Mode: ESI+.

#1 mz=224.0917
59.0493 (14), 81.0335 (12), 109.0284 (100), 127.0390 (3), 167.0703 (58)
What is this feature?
Composition C11H14NO4+; not identified further. (p = 1.00).
Peak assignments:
  59.0493: C3H7O+
  81.0335: C5H5O+
  109.0284: C6H5O2+
  167.0703: C9H11O3+
